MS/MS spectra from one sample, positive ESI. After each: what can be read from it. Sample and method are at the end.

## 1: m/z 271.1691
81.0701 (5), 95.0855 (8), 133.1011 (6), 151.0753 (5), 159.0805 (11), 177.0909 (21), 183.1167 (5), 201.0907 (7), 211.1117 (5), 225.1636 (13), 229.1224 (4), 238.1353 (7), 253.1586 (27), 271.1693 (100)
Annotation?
Ion formula C18H23O2+; adduct and structure open. Elutes at 294 s.
Peak formulas, by exact mass: m/z 81.0701 C6H9+ (loss of C12H14O2) | m/z 95.0855 C7H11+ (loss of C11H12O2) | m/z 151.0753 C9H11O2+ (loss of C9H12) | m/z 159.0805 C11H11O+ (loss of C7H12O) | m/z 177.0909 C11H13O2+ (loss of C7H10) | m/z 183.1167 C14H15+ (loss of C4H8O2) | m/z 201.0907 C13H13O2+ (loss of C5H10) | m/z 211.1117 C15H15O+ (loss of C3H8O) | m/z 225.1636 C17H21+ (loss of CH2O2) | m/z 229.1224 C15H17O2+ (loss of C3H6) | m/z 238.1353 C17H18O+• | m/z 253.1586 C18H21O+ (loss of H2O) | m/z 271.1693 C18H23O2+ (precursor)

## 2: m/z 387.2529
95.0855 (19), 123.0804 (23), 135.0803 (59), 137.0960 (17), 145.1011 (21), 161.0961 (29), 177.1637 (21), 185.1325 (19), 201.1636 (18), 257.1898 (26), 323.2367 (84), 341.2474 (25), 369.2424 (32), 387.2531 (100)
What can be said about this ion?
Ion formula C24H35O4+; adduct and structure open. Elutes at 300 s.
Peak formulas, by exact mass: m/z 95.0855 C7H11+ | m/z 137.0960 C9H13O+ | m/z 161.0961 C11H13O+ | m/z 177.1637 C13H21+ | m/z 185.1325 C14H17+ | m/z 201.1636 C15H21+ (loss of C9H14O4) | m/z 257.1898 C18H25O+ (loss of C6H10O3) | m/z 323.2367 C23H31O+ (loss of CH2O2 + H2O) | m/z 341.2474 C23H33O2+ (loss of CH2O2) | m/z 369.2424 C24H33O3+ (loss of H2O) | m/z 387.2531 C24H35O4+ (precursor)

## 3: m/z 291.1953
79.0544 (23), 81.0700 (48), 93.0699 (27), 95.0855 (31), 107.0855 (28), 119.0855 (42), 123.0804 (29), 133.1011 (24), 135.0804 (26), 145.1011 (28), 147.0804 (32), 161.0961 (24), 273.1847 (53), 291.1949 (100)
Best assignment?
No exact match. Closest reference: FA 18:2;O3 ([M+H-2H2O]+ 293.2111), shifted by -2.0157 (-H2). (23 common, 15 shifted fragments) That gives C18H27O3+. The formula is firmer than the structure. Elutes at 293 s.
Peak formulas, by exact mass: m/z 79.0544 C6H7+ | m/z 81.0700 C6H9+ | m/z 93.0699 C7H9+ (loss of C11H18O3) | m/z 95.0855 C7H11+ (loss of C11H16O3) | m/z 107.0855 C8H11+ (loss of C10H16O3) | m/z 119.0855 C9H11+ (loss of C9H16O3) | m/z 147.0804 C10H11O+ (loss of C8H16O2) | m/z 161.0961 C11H13O+ (loss of C7H14O2) | m/z 273.1847 C18H25O2+ (loss of H2O) | m/z 291.1949 C18H27O3+ (precursor)

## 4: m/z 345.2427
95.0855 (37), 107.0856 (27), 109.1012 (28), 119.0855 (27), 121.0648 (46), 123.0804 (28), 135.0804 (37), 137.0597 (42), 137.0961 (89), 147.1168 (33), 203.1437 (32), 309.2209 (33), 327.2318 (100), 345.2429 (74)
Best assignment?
Ion formula C22H33O3+; adduct and structure open. Elutes at 291 s.
Peak formulas, by exact mass: m/z 95.0855 C7H11+ | m/z 107.0856 C8H11+ | m/z 109.1012 C8H13+ | m/z 119.0855 C9H11+ | m/z 121.0648 C8H9O+ | m/z 137.0597 C8H9O2+ | m/z 137.0961 C9H13O+ | m/z 203.1437 C14H19O+ (loss of C8H14O2) | m/z 309.2209 C22H29O+ (loss of 2 H2O) | m/z 327.2318 C22H31O2+ (loss of H2O) | m/z 345.2429 C22H33O3+ (precursor)

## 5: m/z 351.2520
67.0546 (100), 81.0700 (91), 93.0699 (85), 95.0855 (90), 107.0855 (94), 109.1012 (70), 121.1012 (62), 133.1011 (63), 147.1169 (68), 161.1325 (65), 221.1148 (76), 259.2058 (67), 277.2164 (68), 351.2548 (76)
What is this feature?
Ion formula C21H35O4+; adduct and structure open. Elutes at 302 s.
Peak formulas, by exact mass: m/z 67.0546 C5H7+ | m/z 81.0700 C6H9+ | m/z 93.0699 C7H9+ | m/z 95.0855 C7H11+ | m/z 107.0855 C8H11+ | m/z 109.1012 C8H13+ | m/z 259.2058 C18H27O+ (loss of C3H8O3) | m/z 277.2164 C18H29O2+ (loss of C3H6O2) | m/z 351.2548 C21H35O4+ (precursor)

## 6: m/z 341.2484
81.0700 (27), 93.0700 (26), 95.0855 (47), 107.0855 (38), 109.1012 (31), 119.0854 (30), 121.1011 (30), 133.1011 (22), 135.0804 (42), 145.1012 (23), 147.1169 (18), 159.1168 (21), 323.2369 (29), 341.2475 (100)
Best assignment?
Ion formula C23H33O2+; adduct and structure open. Elutes at 290 s.
Peak formulas, by exact mass: m/z 81.0700 C6H9+ | m/z 93.0700 C7H9+ | m/z 95.0855 C7H11+ | m/z 107.0855 C8H11+ | m/z 109.1012 C8H13+ | m/z 119.0854 C9H11+ | m/z 323.2369 C23H31O+ (loss of H2O) | m/z 341.2475 C23H33O2+ (precursor)

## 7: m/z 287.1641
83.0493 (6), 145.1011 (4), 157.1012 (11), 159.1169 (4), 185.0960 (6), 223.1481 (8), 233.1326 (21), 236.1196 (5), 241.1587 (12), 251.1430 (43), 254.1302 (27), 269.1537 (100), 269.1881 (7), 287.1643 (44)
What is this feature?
Ion formula C18H23O3+; adduct and structure open. Elutes at 303 s.
Peak formulas, by exact mass: m/z 83.0493 C5H7O+ | m/z 185.0960 C13H13O+ (loss of C5H10O2) | m/z 223.1481 C17H19+ (loss of CH2O2 + H2O) | m/z 233.1326 C18H17+ (loss of 3 H2O) | m/z 241.1587 C17H21O+ (loss of CH2O2) | m/z 251.1430 C18H19O+ (loss of 2 H2O) | m/z 254.1302 C17H18O2+• | m/z 269.1537 C18H21O2+ (loss of H2O) | m/z 287.1643 C18H23O3+ (precursor)

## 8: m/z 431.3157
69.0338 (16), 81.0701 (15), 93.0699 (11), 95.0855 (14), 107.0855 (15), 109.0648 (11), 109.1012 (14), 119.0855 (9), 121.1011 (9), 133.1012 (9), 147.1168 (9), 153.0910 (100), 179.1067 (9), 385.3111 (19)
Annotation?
Ion formula C27H43O4+; adduct and structure open. Elutes at 286 s.
Peak formulas, by exact mass: m/z 69.0338 C4H5O+ | m/z 81.0701 C6H9+ | m/z 93.0699 C7H9+ | m/z 95.0855 C7H11+ | m/z 107.0855 C8H11+ | m/z 109.0648 C7H9O+ | m/z 109.1012 C8H13+ | m/z 119.0855 C9H11+ | m/z 153.0910 C9H13O2+ | m/z 179.1067 C11H15O2+ | m/z 385.3111 C26H41O2+ (loss of CH2O2)

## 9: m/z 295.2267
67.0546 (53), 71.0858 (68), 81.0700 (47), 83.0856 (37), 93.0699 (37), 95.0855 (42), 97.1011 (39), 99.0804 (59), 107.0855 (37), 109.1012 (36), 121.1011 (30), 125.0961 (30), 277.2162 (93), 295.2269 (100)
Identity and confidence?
Ion formula C18H31O3+; adduct and structure open. Elutes at 295 s.
Peak formulas, by exact mass: m/z 67.0546 C5H7+ | m/z 71.0858 C5H11+ | m/z 81.0700 C6H9+ | m/z 83.0856 C6H11+ | m/z 93.0699 C7H9+ | m/z 95.0855 C7H11+ | m/z 97.1011 C7H13+ (loss of C11H18O3) | m/z 99.0804 C6H11O+ (loss of C12H20O2) | m/z 107.0855 C8H11+ (loss of C10H20O3) | m/z 109.1012 C8H13+ (loss of C10H18O3) | m/z 125.0961 C8H13O+ (loss of C10H18O2) | m/z 277.2162 C18H29O2+ (loss of H2O) | m/z 295.2269 C18H31O3+ (precursor)

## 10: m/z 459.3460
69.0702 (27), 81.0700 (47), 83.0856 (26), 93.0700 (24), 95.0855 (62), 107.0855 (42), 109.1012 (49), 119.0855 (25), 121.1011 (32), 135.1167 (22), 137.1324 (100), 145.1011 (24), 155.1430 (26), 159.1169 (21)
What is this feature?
Ion formula C29H47O4+; adduct and structure open. Elutes at 291 s.
Peak formulas, by exact mass: m/z 69.0702 C5H9+ | m/z 81.0700 C6H9+ | m/z 83.0856 C6H11+ | m/z 93.0700 C7H9+ | m/z 95.0855 C7H11+ | m/z 107.0855 C8H11+ | m/z 109.1012 C8H13+ | m/z 119.0855 C9H11+ | m/z 137.1324 C10H17+ | m/z 155.1430 C10H19O+

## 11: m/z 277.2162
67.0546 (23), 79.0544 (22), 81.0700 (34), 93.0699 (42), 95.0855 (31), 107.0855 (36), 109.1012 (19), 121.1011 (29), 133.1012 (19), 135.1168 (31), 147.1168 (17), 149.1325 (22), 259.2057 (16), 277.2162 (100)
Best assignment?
Ion formula C18H29O2+; adduct and structure open. Elutes at 298 s.
Peak formulas, by exact mass: m/z 67.0546 C5H7+ | m/z 79.0544 C6H7+ (loss of C12H22O2) | m/z 81.0700 C6H9+ (loss of C12H20O2) | m/z 93.0699 C7H9+ (loss of C11H20O2) | m/z 95.0855 C7H11+ (loss of C11H18O2) | m/z 107.0855 C8H11+ (loss of C10H18O2) | m/z 109.1012 C8H13+ (loss of C10H16O2) | m/z 149.1325 C11H17+ (loss of C7H12O2) | m/z 259.2057 C18H27O+ (loss of H2O) | m/z 277.2162 C18H29O2+ (precursor)

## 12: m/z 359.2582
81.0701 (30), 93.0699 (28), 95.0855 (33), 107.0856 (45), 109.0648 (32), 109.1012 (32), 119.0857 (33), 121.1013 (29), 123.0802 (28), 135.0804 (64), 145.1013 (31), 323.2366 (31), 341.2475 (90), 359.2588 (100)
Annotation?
Ion formula C23H35O3+; adduct and structure open. Elutes at 289 s.
Peak formulas, by exact mass: m/z 81.0701 C6H9+ | m/z 93.0699 C7H9+ | m/z 95.0855 C7H11+ | m/z 107.0856 C8H11+ | m/z 109.0648 C7H9O+ | m/z 109.1012 C8H13+ | m/z 119.0857 C9H11+ | m/z 323.2366 C23H31O+ (loss of 2 H2O) | m/z 341.2475 C23H33O2+ (loss of H2O) | m/z 359.2588 C23H35O3+ (precursor)

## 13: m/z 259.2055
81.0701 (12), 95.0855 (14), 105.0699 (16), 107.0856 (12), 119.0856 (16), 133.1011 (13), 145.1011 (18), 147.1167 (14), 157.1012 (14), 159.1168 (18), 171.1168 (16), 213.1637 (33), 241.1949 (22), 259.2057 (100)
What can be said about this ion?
Ion formula C18H27O+; adduct and structure open. Elutes at 293 s.
Peak formulas, by exact mass: m/z 81.0701 C6H9+ (loss of C12H18O) | m/z 95.0855 C7H11+ (loss of C11H16O) | m/z 105.0699 C8H9+ (loss of C10H18O) | m/z 107.0856 C8H11+ (loss of C10H16O) | m/z 119.0856 C9H11+ (loss of C9H16O) | m/z 171.1168 C13H15+ (loss of C5H12O) | m/z 213.1637 C16H21+ (loss of C2H6O) | m/z 241.1949 C18H25+ (loss of H2O) | m/z 259.2057 C18H27O+ (precursor)

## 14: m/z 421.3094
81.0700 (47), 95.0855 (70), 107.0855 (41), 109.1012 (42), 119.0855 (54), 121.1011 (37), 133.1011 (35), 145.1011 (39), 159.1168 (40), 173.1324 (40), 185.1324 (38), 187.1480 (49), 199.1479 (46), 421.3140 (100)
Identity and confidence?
Unknown. Elutes at 295 s.

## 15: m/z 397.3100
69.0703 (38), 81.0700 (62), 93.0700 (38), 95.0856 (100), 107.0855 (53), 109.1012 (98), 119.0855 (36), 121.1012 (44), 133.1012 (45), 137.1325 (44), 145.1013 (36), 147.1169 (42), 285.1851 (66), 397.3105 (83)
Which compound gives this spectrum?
Ion formula C27H41O2+; adduct and structure open. Elutes at 289 s.
Peak formulas, by exact mass: m/z 69.0703 C5H9+ | m/z 81.0700 C6H9+ | m/z 93.0700 C7H9+ | m/z 95.0856 C7H11+ | m/z 107.0855 C8H11+ | m/z 109.1012 C8H13+ | m/z 119.0855 C9H11+ | m/z 137.1325 C10H17+ | m/z 285.1851 C19H25O2+ (loss of C8H16) | m/z 397.3105 C27H41O2+ (precursor)

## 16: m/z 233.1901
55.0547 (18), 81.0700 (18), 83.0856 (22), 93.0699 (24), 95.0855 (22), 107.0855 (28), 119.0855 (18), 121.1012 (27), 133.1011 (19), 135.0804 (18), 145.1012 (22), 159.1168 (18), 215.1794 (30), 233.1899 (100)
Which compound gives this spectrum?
Ion formula C16H25O+; adduct and structure open. Elutes at 282 s.
Peak formulas, by exact mass: m/z 55.0547 C4H7+ (loss of C12H18O) | m/z 81.0700 C6H9+ (loss of C10H16O) | m/z 83.0856 C6H11+ (loss of C10H14O) | m/z 93.0699 C7H9+ (loss of C9H16O) | m/z 95.0855 C7H11+ (loss of C9H14O) | m/z 107.0855 C8H11+ (loss of C8H14O) | m/z 119.0855 C9H11+ (loss of C7H14O) | m/z 215.1794 C16H23+ (loss of H2O) | m/z 233.1899 C16H25O+ (precursor)

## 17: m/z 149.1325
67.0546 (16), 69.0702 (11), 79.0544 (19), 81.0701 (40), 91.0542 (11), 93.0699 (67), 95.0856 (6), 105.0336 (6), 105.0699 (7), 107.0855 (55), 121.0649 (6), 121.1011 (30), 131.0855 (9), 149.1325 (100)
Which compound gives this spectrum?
Ion formula C11H17+; adduct and structure open. Elutes at 287 s.
Peak formulas, by exact mass: m/z 67.0546 C5H7+ (loss of C6H10) | m/z 69.0702 C5H9+ (loss of C6H8) | m/z 79.0544 C6H7+ (loss of C5H10) | m/z 81.0701 C6H9+ (loss of C5H8) | m/z 91.0542 C7H7+ (loss of C4H10) | m/z 93.0699 C7H9+ (loss of C4H8) | m/z 95.0856 C7H11+ (loss of C4H6) | m/z 105.0699 C8H9+ (loss of C3H8) | m/z 107.0855 C8H11+ (loss of C3H6) | m/z 149.1325 C11H17+ (precursor)

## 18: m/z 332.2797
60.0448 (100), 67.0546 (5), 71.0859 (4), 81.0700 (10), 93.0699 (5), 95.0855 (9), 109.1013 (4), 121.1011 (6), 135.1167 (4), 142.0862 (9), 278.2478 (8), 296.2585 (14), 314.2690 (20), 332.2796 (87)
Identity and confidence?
C18H38NO4+; most likely C18H37NO4 as [M+H]+. No structure assigned. Elutes at 283 s.
Peak formulas, by exact mass: m/z 60.0448 C2H6NO+ | m/z 67.0546 C5H7+ | m/z 71.0859 C5H11+ | m/z 81.0700 C6H9+ | m/z 93.0699 C7H9+ | m/z 95.0855 C7H11+ | m/z 109.1013 C8H13+ | m/z 142.0862 C7H12NO2+ (loss of C11H26O2) | m/z 278.2478 C18H32NO+ (loss of 3 H2O) | m/z 296.2585 C18H34NO2+ (loss of 2 H2O) | m/z 314.2690 C18H36NO3+ (loss of H2O) | m/z 332.2796 C18H38NO4+ (precursor)
Structure candidates for C18H37NO4 [M+H]+, most likely first: OCC(O)CCCCCCCCCCC1CCC(O)C(CO)N1 14% | none of these 86%

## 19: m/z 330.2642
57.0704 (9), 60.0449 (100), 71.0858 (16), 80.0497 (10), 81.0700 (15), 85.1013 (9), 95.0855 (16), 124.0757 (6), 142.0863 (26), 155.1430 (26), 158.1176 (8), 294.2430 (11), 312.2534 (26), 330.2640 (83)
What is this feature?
C18H36NO4+; most likely C18H35NO4 as [M+H]+. No structure assigned. Elutes at 284 s.
Peak formulas, by exact mass: m/z 57.0704 C4H9+ | m/z 60.0449 C2H6NO+ | m/z 71.0858 C5H11+ | m/z 80.0497 C5H6N+ | m/z 81.0700 C6H9+ | m/z 85.1013 C6H13+ | m/z 95.0855 C7H11+ | m/z 124.0757 C7H10NO+ | m/z 142.0863 C7H12NO2+ (loss of C11H24O2) | m/z 155.1430 C10H19O+ (loss of C8H17NO3) | m/z 158.1176 C8H16NO2+ (loss of C10H20O2) | m/z 294.2430 C18H32NO2+ (loss of 2 H2O) | m/z 312.2534 C18H34NO3+ (loss of H2O) | m/z 330.2640 C18H36NO4+ (precursor)

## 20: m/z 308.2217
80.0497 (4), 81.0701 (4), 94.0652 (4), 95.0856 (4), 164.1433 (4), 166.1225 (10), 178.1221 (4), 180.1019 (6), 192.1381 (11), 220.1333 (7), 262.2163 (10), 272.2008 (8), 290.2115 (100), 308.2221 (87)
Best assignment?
Ion formula C18H30NO3+; adduct and structure open. Elutes at 300 s.
Peak formulas, by exact mass: m/z 80.0497 C5H6N+ | m/z 94.0652 C6H8N+ | m/z 95.0856 C7H11+ | m/z 166.1225 C10H16NO+ (loss of C8H14O2) | m/z 180.1019 C10H14NO2+ (loss of C8H16O) | m/z 192.1381 C12H18NO+ (loss of C6H12O2) | m/z 220.1333 C13H18NO2+ (loss of C5H12O) | m/z 262.2163 C17H28NO+ (loss of CH2O2) | m/z 272.2008 C18H26NO+ (loss of 2 H2O) | m/z 290.2115 C18H28NO2+ (loss of H2O) | m/z 308.2221 C18H30NO3+ (precursor)

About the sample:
Source given for the study: environmental samples
Acquired on: Q Exactive
Method: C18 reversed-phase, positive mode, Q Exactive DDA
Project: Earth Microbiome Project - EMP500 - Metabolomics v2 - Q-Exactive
